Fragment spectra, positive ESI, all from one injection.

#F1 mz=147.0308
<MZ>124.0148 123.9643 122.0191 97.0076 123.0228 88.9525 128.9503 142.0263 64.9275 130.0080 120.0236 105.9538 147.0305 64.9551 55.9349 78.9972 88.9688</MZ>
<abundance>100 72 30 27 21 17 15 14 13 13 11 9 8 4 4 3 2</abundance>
Unassigned. Observed at 234 s.

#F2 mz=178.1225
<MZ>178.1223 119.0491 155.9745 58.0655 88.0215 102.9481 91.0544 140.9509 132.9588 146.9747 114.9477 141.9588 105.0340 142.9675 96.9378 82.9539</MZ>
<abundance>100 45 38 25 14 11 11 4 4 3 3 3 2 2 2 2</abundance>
Ion formula C11H16NO+; adduct and structure open. Observed at 241 s.
Chance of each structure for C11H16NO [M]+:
trimethyl(phenacyl)azanium, C[N+](C)(C)CC(=O)c1ccccc1: 23%
(3-formylphenyl)methyl-trimethylazanium, C[N+](C)(C)Cc1cccc(C=O)c1: 18%
(2-formylphenyl)methyl-trimethylazanium, C[N+](C)(C)Cc1ccccc1C=O: 17%
(4-formylphenyl)methyl-trimethylazanium, C[N+](C)(C)Cc1ccc(C=O)cc1: 4%
none of these: 38%
Annotated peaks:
58.0655 C3H8N+
91.0544 C7H7+
105.0340 C7H5O+
119.0491 C8H7O+
178.1223 precursor

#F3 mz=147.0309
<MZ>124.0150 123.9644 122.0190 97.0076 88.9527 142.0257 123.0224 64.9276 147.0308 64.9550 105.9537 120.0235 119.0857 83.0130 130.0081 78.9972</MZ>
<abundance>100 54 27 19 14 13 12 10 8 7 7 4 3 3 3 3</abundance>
No confident match or formula. Observed at 267 s.

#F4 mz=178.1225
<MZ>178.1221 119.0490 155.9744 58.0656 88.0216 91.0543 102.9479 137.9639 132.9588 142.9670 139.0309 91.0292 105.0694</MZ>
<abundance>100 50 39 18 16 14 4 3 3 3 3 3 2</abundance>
Ion formula C11H16NO+; adduct and structure open. Observed at 274 s.
Chance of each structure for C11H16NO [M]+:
trimethyl(phenacyl)azanium, C[N+](C)(C)CC(=O)c1ccccc1: 23%
(3-formylphenyl)methyl-trimethylazanium, C[N+](C)(C)Cc1cccc(C=O)c1: 18%
(2-formylphenyl)methyl-trimethylazanium, C[N+](C)(C)Cc1ccccc1C=O: 17%
(4-formylphenyl)methyl-trimethylazanium, C[N+](C)(C)Cc1ccc(C=O)cc1: 4%
none of these: 38%
Annotated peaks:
58.0656 C3H8N+
91.0543 C7H7+
105.0694 C8H9+
119.0490 C8H7O+
178.1221 precursor

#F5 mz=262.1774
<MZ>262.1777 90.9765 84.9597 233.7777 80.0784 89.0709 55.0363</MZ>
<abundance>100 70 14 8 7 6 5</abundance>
No annotation. Observed at 360 s.

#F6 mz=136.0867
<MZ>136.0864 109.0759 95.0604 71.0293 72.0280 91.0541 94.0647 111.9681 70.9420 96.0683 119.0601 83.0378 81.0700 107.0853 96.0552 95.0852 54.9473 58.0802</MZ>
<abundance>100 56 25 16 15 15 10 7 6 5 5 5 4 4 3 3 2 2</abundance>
Ion formula C7H10N3+; adduct and structure open. Observed at 388 s.
Annotated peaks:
81.0700 C6H9+
94.0647 C6H8N+
95.0604 C5H7N2+
96.0552 C4H6N3+
109.0759 C6H9N2+
119.0601 C7H7N2+
136.0864 precursor

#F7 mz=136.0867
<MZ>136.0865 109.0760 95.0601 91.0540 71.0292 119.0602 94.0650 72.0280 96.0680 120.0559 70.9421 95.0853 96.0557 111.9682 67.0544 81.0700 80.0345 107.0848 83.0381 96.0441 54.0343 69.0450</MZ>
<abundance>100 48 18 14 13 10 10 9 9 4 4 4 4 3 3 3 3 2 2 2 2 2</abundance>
Ion formula C7H10N3+; adduct and structure open. Observed at 418 s.
Annotated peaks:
67.0544 C5H7+
81.0700 C6H9+
94.0650 C6H8N+
95.0601 C5H7N2+
96.0557 C4H6N3+
109.0760 C6H9N2+
119.0602 C7H7N2+
120.0559 C6H6N3+
136.0865 precursor

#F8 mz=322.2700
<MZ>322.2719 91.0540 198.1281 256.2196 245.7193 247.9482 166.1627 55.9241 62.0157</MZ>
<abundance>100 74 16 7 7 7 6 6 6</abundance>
No confident match or formula. Observed at 436 s.

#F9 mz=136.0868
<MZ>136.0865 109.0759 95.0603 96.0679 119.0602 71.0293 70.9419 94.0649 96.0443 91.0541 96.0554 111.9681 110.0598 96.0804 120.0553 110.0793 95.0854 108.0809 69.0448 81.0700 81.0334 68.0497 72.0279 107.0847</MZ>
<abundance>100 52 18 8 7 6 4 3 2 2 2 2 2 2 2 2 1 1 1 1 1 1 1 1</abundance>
Ion formula C7H10N3+; adduct and structure open. Observed at 478 s.
Annotated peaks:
94.0649 C6H8N+
95.0603 C5H7N2+
96.0554 C4H6N3+
109.0759 C6H9N2+
119.0602 C7H7N2+
136.0865 precursor

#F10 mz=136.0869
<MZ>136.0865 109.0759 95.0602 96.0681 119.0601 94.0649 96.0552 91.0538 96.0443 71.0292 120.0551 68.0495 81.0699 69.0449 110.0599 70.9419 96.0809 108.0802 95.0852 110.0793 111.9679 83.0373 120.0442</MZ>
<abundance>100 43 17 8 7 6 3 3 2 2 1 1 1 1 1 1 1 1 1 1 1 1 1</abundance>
Ion formula C7H10N3+; adduct and structure open. Observed at 508 s.
Annotated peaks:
94.0649 C6H8N+
95.0602 C5H7N2+
96.0552 C4H6N3+
109.0759 C6H9N2+
119.0601 C7H7N2+
136.0865 precursor

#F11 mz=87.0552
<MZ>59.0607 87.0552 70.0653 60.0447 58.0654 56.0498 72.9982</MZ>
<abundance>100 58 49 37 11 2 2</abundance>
Likely formula C3H6N2O ([M+H]+, ion C3H7N2O+). Observed at 525 s.
Chance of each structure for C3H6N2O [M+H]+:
N-methanimidoyl-N-methylformamide, CN(C=N)C=O: 31%
3-aminoazetidin-2-one, NC1CNC1=O: 7%
N-(methyliminomethyl)formamide, CN=CNC=O: 5%
none of these: 57%
Annotated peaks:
59.0607 C2H7N2+
60.0447 C2H6NO+
87.0552 precursor

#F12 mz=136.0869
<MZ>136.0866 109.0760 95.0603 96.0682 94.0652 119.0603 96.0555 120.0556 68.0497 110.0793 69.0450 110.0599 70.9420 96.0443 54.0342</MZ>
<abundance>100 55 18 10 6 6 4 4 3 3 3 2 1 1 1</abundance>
Ion formula C7H10N3+; adduct and structure open. Observed at 539 s.
Annotated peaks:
68.0497 C4H6N+
69.0450 C3H5N2+
94.0652 C6H8N+
95.0603 C5H7N2+
96.0555 C4H6N3+
109.0760 C6H9N2+
119.0603 C7H7N2+
120.0556 C6H6N3+
136.0866 precursor

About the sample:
Source given for the study: food fermentation metagenome
MS platform: Q Exactive
Preparation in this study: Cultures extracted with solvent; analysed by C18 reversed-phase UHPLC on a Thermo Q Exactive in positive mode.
Method: C18 RP-UHPLC positive, Q Exactive
Dataset: cheese cultures - Jan 2018
Keywords: cheese, bacteria, fungi, untargeted
MassIVE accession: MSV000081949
